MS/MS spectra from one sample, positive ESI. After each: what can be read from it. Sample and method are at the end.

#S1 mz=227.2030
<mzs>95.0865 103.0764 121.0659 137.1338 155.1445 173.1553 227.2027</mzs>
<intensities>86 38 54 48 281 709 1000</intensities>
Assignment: The ion is C14H27O2+. Likely class: Fatty Acyls. Elutes at 17.6 min.
Peak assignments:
- 227.2027 C14H27O2+ (precursor)
- 173.1553 C10H21O2+ (C4H6 lost)
- 155.1445 C10H19O+ (C4H8O lost)
- 137.1338 C10H17+ (C4H10O2 lost)
- 103.0764 C5H11O2+ (C9H16 lost)
- 95.0865 C7H11+ (C7H16O2 lost)

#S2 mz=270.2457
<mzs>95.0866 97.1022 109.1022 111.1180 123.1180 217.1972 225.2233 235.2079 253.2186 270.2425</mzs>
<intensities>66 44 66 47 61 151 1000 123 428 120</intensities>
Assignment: The ion is C16H32NO2+. Elutes at 17.3 min.
Peak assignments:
- 270.2425 C16H32NO2+ (precursor)
- 253.2186 C16H29O2+ (NH3 lost)
- 235.2079 C16H27O+ (H2O + NH3 lost)
- 225.2233 C15H29O+ (CH3NO lost)
- 217.1972 C16H25+ (2 H2O + NH3 lost)
- 123.1180 C9H15+ (C7H17NO2 lost)
- 111.1180 C8H15+ (C8H17NO2 lost)
- 109.1022 C8H13+ (C8H19NO2 lost)
- 97.1022 C7H13+ (C9H19NO2 lost)
- 95.0866 C7H11+ (C9H21NO2 lost)

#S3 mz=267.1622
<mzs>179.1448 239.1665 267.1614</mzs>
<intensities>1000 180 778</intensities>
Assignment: The ion is C15H23O4+. Elutes at 17.3 min.
Peak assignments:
- 267.1614 C15H23O4+ (precursor)
- 239.1665 C14H23O3+ (CO lost)
- 179.1448 C12H19O+ (C3H4O3 lost)

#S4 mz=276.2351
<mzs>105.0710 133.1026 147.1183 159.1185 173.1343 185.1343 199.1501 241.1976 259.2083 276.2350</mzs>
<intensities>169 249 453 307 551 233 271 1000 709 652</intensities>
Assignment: The ion is C18H30NO+. Elutes at 17.8 min.
Peak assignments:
- 276.2350 C18H30NO+ (precursor)
- 259.2083 C18H27O+ (NH3 lost)
- 241.1976 C18H25+ (H2O + NH3 lost)
- 199.1501 C15H19+ (C3H11NO lost)
- 173.1343 C13H17+ (C5H13NO lost)
- 159.1185 C12H15+ (C6H15NO lost)
- 147.1183 C11H15+ (C7H15NO lost)
- 133.1026 C10H13+ (C8H17NO lost)
- 105.0710 C8H9+ (C10H21NO lost)

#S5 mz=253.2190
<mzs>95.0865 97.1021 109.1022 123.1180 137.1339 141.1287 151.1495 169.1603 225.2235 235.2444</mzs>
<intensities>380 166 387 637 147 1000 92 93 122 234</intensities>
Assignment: Best ion formula, uncertain: C16H29O2+. Elutes at 17.3 min.
Peak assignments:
- 225.2235 C15H29O+ (CO lost)
- 169.1603 C11H21O+ (C5H8O lost)
- 151.1495 C11H19+ (C5H10O2 lost)
- 141.1287 C9H17O+ (C7H12O lost)
- 137.1339 C10H17+ (C6H12O2 lost)
- 123.1180 C9H15+ (C7H14O2 lost)
- 109.1022 C8H13+ (C8H16O2 lost)
- 97.1021 C7H13+ (C9H16O2 lost)
- 95.0865 C7H11+ (C9H18O2 lost)

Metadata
Organism: Mus musculus
Mass spectrometer: LTQ Orbitrap Velos
Preparation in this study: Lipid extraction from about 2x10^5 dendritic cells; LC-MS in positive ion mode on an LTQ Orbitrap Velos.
Material: dendritic cells
Treatment: mock inoculum
Time: 12 h
Method: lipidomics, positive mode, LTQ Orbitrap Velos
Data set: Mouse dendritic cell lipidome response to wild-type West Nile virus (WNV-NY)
Tags: omics, proteomics, West Nile virus
